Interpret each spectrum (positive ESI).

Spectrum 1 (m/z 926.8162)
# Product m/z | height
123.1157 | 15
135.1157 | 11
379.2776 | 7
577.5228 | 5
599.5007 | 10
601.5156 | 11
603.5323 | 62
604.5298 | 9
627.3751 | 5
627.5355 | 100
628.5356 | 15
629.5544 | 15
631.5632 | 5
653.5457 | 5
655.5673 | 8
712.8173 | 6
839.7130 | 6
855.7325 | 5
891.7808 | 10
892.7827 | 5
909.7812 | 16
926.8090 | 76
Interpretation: [M+NH4]+ of TG 56:5, C59H104O6 (rule-based lipid annotation).
Fragment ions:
- 123.1157: C9H15+
- 135.1157: C10H15+
- 599.5007: C39H67O4+
- 601.5156: C39H69O4+
- 603.5323: C39H71O4+
- 604.5298: C38H70NO4+
- 627.5355: C41H71O4+
- 631.5632: C41H75O4+
- 655.5673: C43H75O4+
- 839.7130: C54H95O6+ loss of C5H13N
- 891.7808: C59H103O5+ loss of H2O + NH3
- 926.8090: C59H108NO6+ precursor

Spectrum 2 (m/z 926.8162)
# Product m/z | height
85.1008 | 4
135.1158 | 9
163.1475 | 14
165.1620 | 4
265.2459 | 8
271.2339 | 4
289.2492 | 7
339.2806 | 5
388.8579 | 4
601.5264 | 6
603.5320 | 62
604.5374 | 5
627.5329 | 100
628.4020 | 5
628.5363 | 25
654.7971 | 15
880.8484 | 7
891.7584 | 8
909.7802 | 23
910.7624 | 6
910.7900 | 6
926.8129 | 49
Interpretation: [M+NH4]+ of TG 56:5, C59H104O6 (rule-based lipid annotation).
Fragment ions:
- 85.1008: C6H13+
- 135.1158: C10H15+
- 163.1475: C12H19+
- 603.5320: C39H71O4+
- 627.5329: C41H71O4+
- 926.8129: C59H108NO6+ precursor

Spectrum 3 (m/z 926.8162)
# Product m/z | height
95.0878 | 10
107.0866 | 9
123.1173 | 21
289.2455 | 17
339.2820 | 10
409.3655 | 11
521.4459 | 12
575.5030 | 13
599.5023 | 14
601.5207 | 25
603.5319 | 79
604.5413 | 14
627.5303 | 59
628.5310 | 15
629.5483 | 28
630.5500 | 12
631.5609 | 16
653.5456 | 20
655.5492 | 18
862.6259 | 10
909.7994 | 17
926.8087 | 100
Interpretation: [M+NH4]+ of TG 56:5, C59H104O6 (rule-based lipid annotation).
Fragment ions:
- 123.1173: C9H15+
- 409.3655: C26H49O3+
- 575.5030: C37H67O4+
- 599.5023: C39H67O4+
- 603.5319: C39H71O4+
- 604.5413: C39H72O4+•
- 629.5483: C41H73O4+
- 926.8087: C59H108NO6+ precursor

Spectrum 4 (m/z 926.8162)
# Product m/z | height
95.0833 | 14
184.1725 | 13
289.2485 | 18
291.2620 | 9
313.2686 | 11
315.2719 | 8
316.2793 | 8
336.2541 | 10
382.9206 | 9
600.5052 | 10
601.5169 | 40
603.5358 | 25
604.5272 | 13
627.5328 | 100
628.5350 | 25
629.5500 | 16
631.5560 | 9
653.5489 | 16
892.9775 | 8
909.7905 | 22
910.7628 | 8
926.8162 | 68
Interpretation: Level 3: TG 56:5 | C59H104O6 | [M+NH4]+.
Fragment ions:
- 601.5169: C39H69O4+
- 603.5358: C39H71O4+
- 604.5272: C38H70NO4+
- 627.5328: C41H71O4+
- 629.5500: C41H73O4+
- 653.5489: C43H73O4+
- 909.7905: C59H105O6+ loss of NH3
- 926.8162: C59H108NO6+ precursor

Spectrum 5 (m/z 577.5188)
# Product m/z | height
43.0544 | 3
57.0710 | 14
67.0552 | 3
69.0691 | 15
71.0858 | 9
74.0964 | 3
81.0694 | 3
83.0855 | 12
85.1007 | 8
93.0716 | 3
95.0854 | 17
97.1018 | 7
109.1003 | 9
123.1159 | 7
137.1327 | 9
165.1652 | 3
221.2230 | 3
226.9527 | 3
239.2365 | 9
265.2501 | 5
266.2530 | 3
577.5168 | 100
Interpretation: Composition C37H69O4+; not identified further. Estimated probability 1.00.
Fragment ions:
- 43.0544: C3H7+
- 69.0691: C5H9+
- 71.0858: C5H11+
- 81.0694: C6H9+
- 83.0855: C6H11+
- 85.1007: C6H13+
- 95.0854: C7H11+
- 97.1018: C7H13+
- 109.1003: C8H13+
- 123.1159: C9H15+
- 137.1327: C10H17+
- 239.2365: C16H31O+
- 577.5168: C37H69O4+ precursor

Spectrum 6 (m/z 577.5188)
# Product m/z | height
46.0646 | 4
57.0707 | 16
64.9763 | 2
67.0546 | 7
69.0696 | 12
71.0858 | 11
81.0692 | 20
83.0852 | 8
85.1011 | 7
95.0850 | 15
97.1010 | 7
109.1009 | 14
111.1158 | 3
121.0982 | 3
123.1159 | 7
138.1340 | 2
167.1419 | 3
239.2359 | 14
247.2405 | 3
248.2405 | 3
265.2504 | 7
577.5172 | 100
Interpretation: Best ion formula, uncertain: C37H69O4+.
Fragment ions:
- 57.0707: C4H9+
- 67.0546: C5H7+
- 69.0696: C5H9+
- 71.0858: C5H11+
- 81.0692: C6H9+
- 83.0852: C6H11+
- 85.1011: C6H13+
- 95.0850: C7H11+
- 97.1010: C7H13+
- 109.1009: C8H13+
- 111.1158: C8H15+
- 123.1159: C9H15+
- 167.1419: C11H19O+
- 239.2359: C16H31O+
- 247.2405: C18H31+
- 577.5172: C37H69O4+ precursor

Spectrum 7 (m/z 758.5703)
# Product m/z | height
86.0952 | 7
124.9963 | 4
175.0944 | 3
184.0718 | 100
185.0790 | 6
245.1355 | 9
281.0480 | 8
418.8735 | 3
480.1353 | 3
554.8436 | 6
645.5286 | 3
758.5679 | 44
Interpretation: [M+H]+ of PC 34:2, C42H80NO8P (rule-based lipid annotation).
Fragment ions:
- 184.0718: C9H12O4+•
- 758.5679: C42H81NO8P+ precursor

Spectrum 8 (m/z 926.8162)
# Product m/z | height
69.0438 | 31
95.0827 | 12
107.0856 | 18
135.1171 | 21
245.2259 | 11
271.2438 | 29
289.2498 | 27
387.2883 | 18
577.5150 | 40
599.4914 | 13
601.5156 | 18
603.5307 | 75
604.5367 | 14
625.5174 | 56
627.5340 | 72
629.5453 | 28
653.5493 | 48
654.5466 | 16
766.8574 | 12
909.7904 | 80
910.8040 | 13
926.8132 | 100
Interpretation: Composition C59H108NO6+; not identified further. Estimated probability 1.00.
Fragment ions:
- 107.0856: C8H11+
- 135.1171: C10H15+
- 245.2259: C18H29+
- 387.2883: C25H39O3+
- 599.4914: C38H65NO4+•
- 601.5156: C39H69O4+
- 625.5174: C41H69O4+
- 627.5340: C41H71O4+
- 653.5493: C43H73O4+
- 654.5466: C42H72NO4+
- 909.7904: C59H105O6+ loss of NH3
- 926.8132: C59H108NO6+ precursor

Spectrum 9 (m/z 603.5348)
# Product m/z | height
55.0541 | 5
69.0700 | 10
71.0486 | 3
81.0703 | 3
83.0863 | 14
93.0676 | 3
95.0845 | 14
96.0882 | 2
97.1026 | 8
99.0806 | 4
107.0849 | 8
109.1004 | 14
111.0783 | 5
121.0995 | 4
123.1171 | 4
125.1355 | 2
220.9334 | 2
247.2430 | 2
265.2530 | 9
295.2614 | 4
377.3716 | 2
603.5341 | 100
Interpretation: Composition C39H71O4+; not identified further. Estimated probability 0.91.
Fragment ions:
- 55.0541: C4H7+
- 69.0700: C5H9+
- 71.0486: C4H7O+
- 81.0703: C6H9+
- 83.0863: C6H11+
- 95.0845: C7H11+
- 99.0806: C6H11O+
- 107.0849: C8H11+
- 109.1004: C8H13+
- 123.1171: C9H15+
- 265.2530: C18H33O+
- 295.2614: C19H35O2+
- 603.5341: C39H71O4+ precursor

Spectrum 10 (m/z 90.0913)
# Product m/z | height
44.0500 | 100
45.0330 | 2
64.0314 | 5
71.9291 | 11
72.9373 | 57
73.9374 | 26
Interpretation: C4H12NO+; most likely C4H11NO as [M+H]+. No structure assigned. Class: Organonitrogen compounds. Estimated probability 0.95.
Fragment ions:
- 44.0500: C2H6N+ loss of C2H6O
Structure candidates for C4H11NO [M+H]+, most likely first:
- 0.34 2-(ethylamino)ethanol, CCNCCO
- 0.19 Dimethylethanolamine, CN(C)CCO
- 0.47 other

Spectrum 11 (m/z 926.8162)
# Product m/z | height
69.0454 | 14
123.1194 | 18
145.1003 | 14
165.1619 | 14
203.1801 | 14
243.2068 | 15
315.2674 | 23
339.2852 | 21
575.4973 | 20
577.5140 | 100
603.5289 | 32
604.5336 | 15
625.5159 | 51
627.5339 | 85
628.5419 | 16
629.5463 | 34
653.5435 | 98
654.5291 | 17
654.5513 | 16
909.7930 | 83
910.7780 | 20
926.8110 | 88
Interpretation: Level 3: TG 56:5 | C59H104O6 | [M+NH4]+. Sum composition; the individual chains are not resolved.
Fragment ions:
- 145.1003: C11H13+
- 315.2674: C22H35O+
- 625.5159: C41H69O4+
- 627.5339: C41H71O4+
- 628.5419: C41H72O4+•
- 629.5463: C41H73O4+
- 926.8110: C59H108NO6+ precursor

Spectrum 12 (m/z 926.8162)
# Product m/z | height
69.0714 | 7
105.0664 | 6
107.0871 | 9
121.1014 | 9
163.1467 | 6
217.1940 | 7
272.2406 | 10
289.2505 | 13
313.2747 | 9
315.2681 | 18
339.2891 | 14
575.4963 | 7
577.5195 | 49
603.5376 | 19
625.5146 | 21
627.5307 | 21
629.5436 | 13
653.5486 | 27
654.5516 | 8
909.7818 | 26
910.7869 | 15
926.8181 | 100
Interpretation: Composition C59H108NO6+; not identified further. Estimated probability 1.00.
Fragment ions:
- 121.1014: C9H13+
- 217.1940: C16H25+
- 313.2747: C22H35N+•
- 315.2681: C22H35O+
- 339.2891: C21H39O3+
- 577.5195: C37H69O4+
- 627.5307: C41H71O4+
- 653.5486: C43H73O4+
- 910.7869: C58H104NO6+ loss of CH4
- 926.8181: C59H108NO6+ precursor

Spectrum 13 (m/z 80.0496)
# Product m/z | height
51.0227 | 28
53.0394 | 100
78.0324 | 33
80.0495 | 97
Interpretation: Composition C5H6N+; not identified further. Estimated probability 1.00.
Fragment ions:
- 51.0227: C4H3+ loss of CH3N
- 53.0394: C4H5+ loss of HCN
- 80.0495: C5H6N+ precursor

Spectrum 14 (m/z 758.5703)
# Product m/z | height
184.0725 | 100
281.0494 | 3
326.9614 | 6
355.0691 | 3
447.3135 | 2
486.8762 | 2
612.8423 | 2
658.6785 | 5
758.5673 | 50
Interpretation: Level 3: PC 34:2 | C42H80NO8P | [M+H]+.
Fragment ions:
- 184.0725: C5H15NO4P+
- 758.5673: C42H81NO8P+ precursor

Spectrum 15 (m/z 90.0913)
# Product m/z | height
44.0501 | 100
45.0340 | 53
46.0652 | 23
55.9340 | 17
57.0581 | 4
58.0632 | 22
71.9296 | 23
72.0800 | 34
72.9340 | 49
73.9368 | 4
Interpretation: C4H12NO+; most likely C4H11NO as [M+H]+. No structure assigned. Estimated probability 0.99.
Fragment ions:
- 44.0501: C2H6N+ loss of C2H6O
- 45.0340: C2H5O+ loss of C2H7N
- 46.0652: C2H8N+ loss of C2H4O
- 72.0800: C4H10N+ loss of H2O
Structure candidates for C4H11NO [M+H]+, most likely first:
- 0.34 2-(ethylamino)ethanol, CCNCCO
- 0.19 Dimethylethanolamine, CN(C)CCO
- 0.47 other

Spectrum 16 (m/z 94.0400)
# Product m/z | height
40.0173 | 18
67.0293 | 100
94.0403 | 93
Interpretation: C4H4N3+; most likely C4H3N3 as [M+H]+. No structure assigned. Estimated probability 0.98.
Fragment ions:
- 40.0173: C2H2N+ loss of C2H2N2
- 67.0293: C3H3N2+ loss of HCN
- 94.0403: C4H4N3+ precursor
Structure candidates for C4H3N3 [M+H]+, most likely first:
- 0.42 2-(aminomethylidene)propanedinitrile, N#CC(C#N)=CN
- 0.09 2-cyanoethanimidoyl cyanide, N#CCC(=N)C#N
- 0.09 2-(cyanomethylideneamino)acetonitrile, N#CC=NCC#N
- 0.40 other

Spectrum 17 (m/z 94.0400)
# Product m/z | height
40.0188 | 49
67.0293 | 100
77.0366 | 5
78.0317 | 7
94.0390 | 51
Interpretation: C4H4N3+; most likely C4H3N3 as [M+H]+. No structure assigned. Estimated probability 0.98.
Fragment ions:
- 40.0188: C2H2N+ loss of C2H2N2
- 67.0293: C3H3N2+ loss of HCN
- 94.0390: C4H4N3+ precursor
Structure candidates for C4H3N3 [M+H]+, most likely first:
- 0.08 1H-imidazole-5-carbonitrile, N#Cc1cnc[nH]1
- 0.07 2-(aminomethylidene)propanedinitrile, N#CC(C#N)=CN
- 0.85 other

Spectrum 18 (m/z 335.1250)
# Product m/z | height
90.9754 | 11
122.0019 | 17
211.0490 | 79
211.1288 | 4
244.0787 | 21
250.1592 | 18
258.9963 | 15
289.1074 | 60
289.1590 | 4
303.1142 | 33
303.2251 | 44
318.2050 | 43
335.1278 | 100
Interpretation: No confident match or formula.

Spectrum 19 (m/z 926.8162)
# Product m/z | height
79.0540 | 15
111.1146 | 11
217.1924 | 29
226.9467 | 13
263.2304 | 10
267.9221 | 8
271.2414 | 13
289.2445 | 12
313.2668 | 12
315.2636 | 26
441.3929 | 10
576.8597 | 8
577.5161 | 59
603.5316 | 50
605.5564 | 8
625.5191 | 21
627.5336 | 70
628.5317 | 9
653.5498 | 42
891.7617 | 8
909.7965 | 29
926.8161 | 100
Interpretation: Lipid: TG 56:5 (C59H104O6, [M+NH4]+). Sum composition; the individual chains are not resolved.
Fragment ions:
- 79.0540: C6H7+
- 271.2414: C20H31+
- 441.3929: C27H53O4+
- 577.5161: C37H69O4+
- 603.5316: C39H71O4+
- 625.5191: C41H69O4+
- 627.5336: C41H71O4+
- 653.5498: C43H73O4+
- 926.8161: C59H108NO6+ precursor

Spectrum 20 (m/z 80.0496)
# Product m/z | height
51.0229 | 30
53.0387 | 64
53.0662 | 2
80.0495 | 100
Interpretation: Composition C5H6N+; not identified further. Estimated probability 0.92.
Fragment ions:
- 51.0229: C4H3+ loss of CH3N
- 53.0387: C4H5+ loss of HCN
- 80.0495: C5H6N+ precursor

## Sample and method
Species: Homo sapiens
MS platform: 6545 Q-TOF LC/MS
Project: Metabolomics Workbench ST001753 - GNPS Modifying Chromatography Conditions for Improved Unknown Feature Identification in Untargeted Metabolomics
